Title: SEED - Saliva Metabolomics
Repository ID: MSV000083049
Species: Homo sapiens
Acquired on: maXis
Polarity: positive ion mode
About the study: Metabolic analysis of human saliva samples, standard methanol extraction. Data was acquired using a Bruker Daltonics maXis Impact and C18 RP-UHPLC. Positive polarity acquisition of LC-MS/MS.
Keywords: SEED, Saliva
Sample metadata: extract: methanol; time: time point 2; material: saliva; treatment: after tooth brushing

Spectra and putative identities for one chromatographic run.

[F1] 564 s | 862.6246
252.2685,"9" <C17H34N+>
256.2642,"2" <C16H34NO+>
264.2691,"100" <C18H34N+>
265.2722,"21"
266.2764,"2"
282.2798,"15" <C18H36NO+>
283.2833,"3"
490.4991,"4" <C33H64NO+>
502.4980,"13" <C34H64NO+>
503.5014,"5"
504.5113,"3" <C34H66NO+>
520.5085,"61" <C34H66NO2+>
521.5126,"25"
522.5136,"4"
844.6123,"12" <C46H86NO12+>
845.6157,"7"
Call: Hex2Cer 18:1;O2/16:0, C46H87NO13, [M+H]+ (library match).

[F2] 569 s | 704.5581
85.1014,"7" <C6H13+>
109.0999,"3"
113.1336,"4"
127.1490,"3"
155.1790,"3"
184.0728,"45" <C5H15NO4P+>
223.0649,"3"
225.2567,"5" <C16H33+>
265.2535,"3"
282.2805,"4"
285.0122,"3"
299.0628,"6"
308.2958,"8" <C20H38NO+>
339.2909,"17" <C21H39O3+>
340.2962,"3"
341.0174,"4"
355.0702,"15"
356.0746,"6"
357.0651,"3"
359.0279,"4"
364.2620,"4"
429.0870,"3"
560.5018,"4"
563.5395,"100" <C37H71O3+>
564.5430,"49"
565.5435,"10"
658.4800,"5"
701.5250,"4"
Call: The ion is C39H79NO7P+. Likely class: Glycerophospholipids.

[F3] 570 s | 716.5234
95.0861,"3"
109.1017,"3"
123.1174,"4"
184.0735,"33" <C5H15NO4P+>
239.2380,"5" <C16H31O+>
263.2381,"3"
282.2787,"3"
306.2809,"5" <C20H36NO+>
313.2759,"3"
337.2715,"4"
339.2911,"8" <C21H39O3+>
575.5035,"100" <C37H67O4+>
576.5058,"51"
577.5114,"14"
578.5222,"4"
Call: The ion is C39H75NO8P+. Likely class: Glycerophospholipids.

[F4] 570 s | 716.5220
81.0696,"2"
95.0849,"5" <C7H11+>
109.1011,"4" <C8H13+>
121.1022,"2"
123.1150,"3"
135.1159,"2"
184.0732,"30" <C5H15NO4P+>
239.2377,"5" <C16H31O+>
263.2380,"5" <C18H31O+>
282.2791,"5" <C18H36NO+>
306.2783,"5" <C20H36NO+>
313.2731,"3"
337.2736,"6" <C21H37O3+>
339.2898,"9" <C21H39O3+>
575.5029,"100" <C37H67O4+>
576.5064,"47"
577.5131,"13"
578.5159,"3"
Call: The ion is C39H75NO8P+. Likely class: Glycerophospholipids.

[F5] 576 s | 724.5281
91.0551,"5" <C7H7+>
93.0689,"4" <C7H9+>
95.0845,"6" <C7H11+>
109.1033,"4"
119.0861,"5" <C9H11+>
121.1005,"5" <C9H13+>
131.0844,"5"
133.1017,"5" <C10H13+>
147.1162,"5" <C11H15+>
149.1330,"5" <C11H17+>
164.0082,"6"
184.0740,"17" <C5H15NO4P+>
203.1791,"10" <C15H23+>
266.2860,"11" <C18H36N+>
269.2276,"8" <C20H29+>
279.2679,"12" <C19H35O+>
337.2739,"33" <C21H37O3+>
338.2773,"6"
339.2910,"8" <C21H39O3+>
361.2744,"100" <C23H37O3+>
362.2784,"25"
364.2609,"31" <C18H39NO4P+>
365.2673,"5" <C22H37O4+>
392.2917,"5" <C20H43NO4P+>
438.2990,"5" <C21H45NO6P+>
563.5437,"6"
583.5060,"12" <C39H67O3+>
683.4958,"6"
Call: The ion is C41H75NO7P+. Likely class: Glycerophospholipids.

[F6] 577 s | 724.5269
81.0701,"6" <C6H9+>
93.0695,"5" <C7H9+>
95.0857,"7" <C7H11+>
97.0646,"5" <C6H9O+>
105.0702,"5" <C8H9+>
107.0846,"6" <C8H11+>
119.0855,"6" <C9H11+>
121.1011,"8" <C9H13+>
129.0542,"5" <C6H9O3+>
133.1020,"6" <C10H13+>
164.0095,"5"
171.1177,"5" <C13H15+>
175.1483,"4" <C13H19+>
184.0732,"8" <C5H15NO4P+>
203.1786,"13" <C15H23+>
266.2858,"12" <C18H36N+>
269.2267,"8" <C20H29+>
279.2686,"14" <C19H35O+>
330.2821,"6"
337.2742,"19" <C21H37O3+>
339.2886,"4" <C21H39O3+>
361.2743,"100" <C23H37O3+>
362.2776,"31"
363.2789,"4"
364.2610,"32" <C18H39NO4P+>
365.2654,"7"
583.5065,"8" <C39H67O3+>
683.4967,"4"
Call: The ion is C41H75NO7P+.

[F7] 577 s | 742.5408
83.0865,"3"
95.0854,"4" <C7H11+>
109.1014,"5" <C8H13+>
120.9668,"9"
121.1017,"2"
123.1165,"3"
135.1180,"4"
164.0089,"13"
184.0736,"59" <C5H15NO4P+>
185.0791,"3"
263.2376,"6" <C18H31O+>
265.2546,"7"
279.2685,"3"
306.2794,"5" <C20H36NO+>
308.2945,"14" <C20H38NO+>
310.3133,"9"
337.2739,"8" <C21H37O3+>
339.2897,"7" <C21H39O3+>
463.2242,"4"
598.4907,"3"
601.5178,"100" <C39H69O4+>
602.5223,"47"
603.5298,"20"
604.5378,"7"
605.4873,"8"
703.4676,"15"
704.4697,"4"
739.5493,"11"
Call: The ion is C41H77NO8P+.

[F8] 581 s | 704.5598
71.0859,"4"
85.1011,"7" <C6H13+>
99.1176,"3"
113.1334,"4"
141.1662,"5"
155.1795,"5" <C11H23+>
184.0738,"61" <C5H15NO4P+>
185.0750,"4"
223.0654,"7"
265.2575,"6"
267.0005,"3"
281.0469,"3"
282.2797,"3"
285.0093,"4"
299.0633,"4"
308.2944,"9" <C20H38NO+>
339.2898,"19" <C21H39O3+>
355.0711,"12"
356.0708,"4"
359.0217,"4"
360.0305,"3"
364.2607,"3"
371.1050,"3"
429.0873,"3"
563.5392,"100" <C37H71O3+>
564.5425,"51"
565.5441,"8"
603.5356,"5" <C39H71O4+>
Call: The ion is C39H79NO7P+. Likely class: Glycerophospholipids.

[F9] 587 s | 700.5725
184.0746,"5"
252.2701,"13" <C17H34N+>
264.2691,"100" <C18H34N+>
265.2733,"20"
282.2794,"14" <C18H36NO+>
283.2810,"3"
490.4995,"2"
502.4985,"5" <C34H64NO+>
504.5119,"2"
520.5086,"14" <C34H66NO2+>
521.5132,"5"
563.5397,"10" <C37H71O3+>
564.5443,"3"
682.5610,"8" <C40H76NO7+>
683.5635,"2"
Call: hexosylceramide; HexCer 18:1;O2/16:0; C40H77NO8; [M+H]+.

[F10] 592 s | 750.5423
91.0542,"5" <C7H7+>
95.0848,"5" <C7H11+>
109.0986,"5"
119.0842,"5"
120.9663,"7"
121.1011,"5" <C9H13+>
131.0863,"5" <C10H11+>
133.1008,"11" <C10H13+>
147.1160,"7" <C11H15+>
149.1296,"5"
164.0089,"8"
175.1501,"5"
184.0731,"11" <C5H15NO4P+>
203.1800,"14" <C15H23+>
269.2296,"7"
292.2989,"7" <C20H38N+>
337.2721,"5" <C21H37O3+>
361.2742,"100" <C23H37O3+>
362.2776,"24"
390.2785,"30"
391.2801,"9"
570.5208,"7"
609.5217,"21"
610.5266,"16"
694.5172,"5" <C40H73NO6P+>
704.4692,"9"
747.5184,"8"
748.5180,"8"
Call: The ion is C43H77NO7P+. Likely class: Glycerophospholipids.

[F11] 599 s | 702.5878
126.0552,"5" <C6H8NO2+>
138.0554,"16" <C7H8NO2+>
168.0661,"11" <C8H10NO3+>
184.0729,"30" <C9H12O4+•>
186.0770,"9"
204.0868,"15" <C8H14NO5+>
223.0640,"10"
256.2635,"13" <C16H34NO+>
264.2671,"4" <C18H34N+>
266.2853,"24" <C18H36N+>
284.2952,"41" <C18H38NO+>
285.2975,"9"
299.0622,"7"
302.3071,"13" <C18H40NO2+>
339.2882,"9" <C21H39O3+>
355.0709,"16"
356.0728,"5"
359.0289,"5"
504.5150,"6" <C34H66NO+>
522.5245,"100" <C34H68NO2+>
523.5286,"40"
524.5289,"6"
540.5341,"28" <C34H70NO3+>
541.5389,"9"
559.4723,"6"
563.5352,"38"
564.5424,"15"
603.5348,"5" <C39H71O4+>
Call: [M+H]+ of HexCer 34:0;O2, C40H79NO8.

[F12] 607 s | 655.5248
81.0692,"6" <C6H9+>
95.0849,"6" <C7H11+>
106.0496,"21" <C3H8NO3+>
137.1324,"8" <C10H17+>
145.0612,"72" <C5H9N2O3+>
163.0710,"18" <C5H11N2O4+>
233.2261,"27" <C17H29+>
251.2377,"54" <C17H31O+>
252.2413,"14"
266.2845,"14" <C18H36N+>
280.2639,"74" <C18H34NO+>
281.2688,"16"
284.2956,"22" <C18H38NO+>
285.2975,"7"
298.2708,"9"
302.3029,"7"
308.2592,"100" <C19H34NO2+>
309.2645,"20"
326.2700,"32" <C19H36NO3+>
327.2745,"7"
368.3854,"10"
395.2892,"45" <C22H39N2O4+>
396.2929,"15"
413.3018,"41" <C22H41N2O5+>
414.3044,"11"
634.6511,"37"
635.6538,"27"
637.5123,"11" <C37H69N2O6+>
Call: Likely formula C37H70N2O7 ([M+H]+, ion C37H71N2O7+). Likely class: Carboxylic acids and derivatives.
Ranked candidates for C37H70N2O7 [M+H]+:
  CC(C)CCCCCCCCCCCC(=O)OC(CCCCCCCCCCCC(C)C)CC(=O)NCC(=O)NC(CO)C(=O)O, p=0.49
  NAGlySer 15:0/17:0, CCCCCCCCCCCCCCC(=O)OC(CCCCCCCC)CCCCCCCC(=O)NCC(=O)NC(CO)C(=O)O, p=0.05
  something else, p=0.46

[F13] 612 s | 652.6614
95.0828,"5"
184.0752,"5"
216.9225,"4"
254.2894,"6"
266.2508,"4"
266.2859,"25" <C18H36N+>
267.2888,"8"
284.2950,"69" <C18H38NO+>
285.2942,"12"
302.3059,"15" <C18H40NO2+>
308.2578,"4"
368.3890,"35" <C24H50NO+>
563.5076,"5"
616.6354,"12" <C42H82NO+>
617.6399,"5"
634.6488,"100" <C42H84NO2+>
635.6525,"45"
636.6509,"17"
649.4813,"6"
650.4485,"4"
650.5706,"6"
652.6611,"8" <precursor>
Call: Lipid Cer 42:0;O2 (C42H85NO3, [M+H]+), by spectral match.

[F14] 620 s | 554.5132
236.2385,"2"
252.2687,"21" <C17H34N+>
253.2727,"6"
264.2691,"100" <C18H34N+>
265.2719,"25"
282.2781,"18" <C18H36NO+>
283.2838,"3"
506.4894,"2"
518.4933,"6" <C34H64NO2+>
536.5068,"3"
550.6340,"2"
551.6317,"33"
552.6352,"7"
Call: Likely formula C34H67NO4 ([M+H]+, ion C34H68NO4+).

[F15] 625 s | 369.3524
91.0555,"8"
95.0852,"24" <C7H11+>
105.0703,"16" <C8H9+>
107.0850,"21" <C8H11+>
109.1012,"25" <C8H13+>
119.0858,"26" <C9H11+>
121.1024,"20"
123.1170,"9" <C9H15+>
133.1009,"29" <C10H13+>
135.1163,"35" <C10H15+>
145.1022,"14" <C11H13+>
147.1166,"100" <C11H15+>
148.1219,"9"
149.1329,"21" <C11H17+>
161.1323,"99" <C12H17+>
162.1345,"9"
163.1492,"10" <C12H19+>
173.1342,"8"
175.1482,"23" <C13H19+>
179.1780,"9"
187.1480,"10" <C14H19+>
189.1631,"12" <C14H21+>
203.1788,"11" <C15H23+>
215.1808,"22" <C16H23+>
229.1955,"16" <C17H25+>
257.2285,"13"
273.2567,"8" <C20H33+>
369.3514,"46" <precursor>
Call: The ion is C27H45+. Likely class: Steroids and steroid derivatives.

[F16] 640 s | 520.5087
252.2693,"11" <C17H34N+>
253.2716,"2"
256.2636,"2"
264.2690,"100" <C18H34N+>
265.2724,"19"
282.2790,"13" <C18H36NO+>
283.2831,"4"
Call: Cer 18:1;O2/16:0, C34H67NO3, [M+H-H2O]+; ceramide by its class-specific fragments.

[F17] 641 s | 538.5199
252.2689,"12" <C17H34N+>
253.2724,"3"
264.2692,"100" <C18H34N+>
265.2722,"22"
282.2799,"15" <C18H36NO+>
283.2835,"3"
520.5082,"2"
Call: Head-group and chain ions give ceramide: Cer 18:1;O2/16:0, C34H67NO3, [M+H]+.

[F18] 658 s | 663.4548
383.1424,"8" <C22H24O4P+>
384.1464,"2"
439.2045,"31" <C26H32O4P+>
440.2055,"10"
495.2666,"100" <C30H40O4P+>
496.2710,"36"
497.2721,"5"
551.3283,"67" <C34H48O4P+>
552.3317,"27"
553.3348,"6"
577.5233,"2"
607.3904,"37" <C38H56O4P+>
608.3962,"17"
609.3949,"3"
663.4529,"12" <precursor>
Call: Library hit: Tris(2,4-di-tert-butylphenyl)phosphate; C42H63O4P; [M+H]+; CC(C)(C)c1ccc(OP(=O)(Oc2ccc(C(C)(C)C)cc2C(C)(C)C)Oc2ccc(C(C)(C)C)cc2C(C)(C)C)c(C(C)(C)C)c1.

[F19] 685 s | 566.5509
123.0413,"6"
137.0607,"4"
158.9655,"4"
236.2378,"12" <C16H30N+>
237.2430,"6"
252.2700,"18" <C17H34N+>
253.2753,"4"
264.2691,"100" <C18H34N+>
265.2723,"22"
282.2797,"26" <C18H36NO+>
283.2859,"7"
284.2966,"7" <C18H38NO+>
293.3039,"3"
300.2890,"18" <C18H38NO2+>
309.3279,"3"
310.3129,"12"
311.1425,"4"
311.3115,"5"
312.3268,"6" <C20H42NO+>
328.3214,"4" <C20H42NO2+>
548.5386,"7" <C36H70NO2+>
563.3915,"7"
563.5468,"6"
564.3789,"4"
564.4561,"3"
564.5560,"4"
564.6045,"12"
Call: Lipid: Cer 18:1;O2/18:0 (C36H71NO3, [M+H]+).
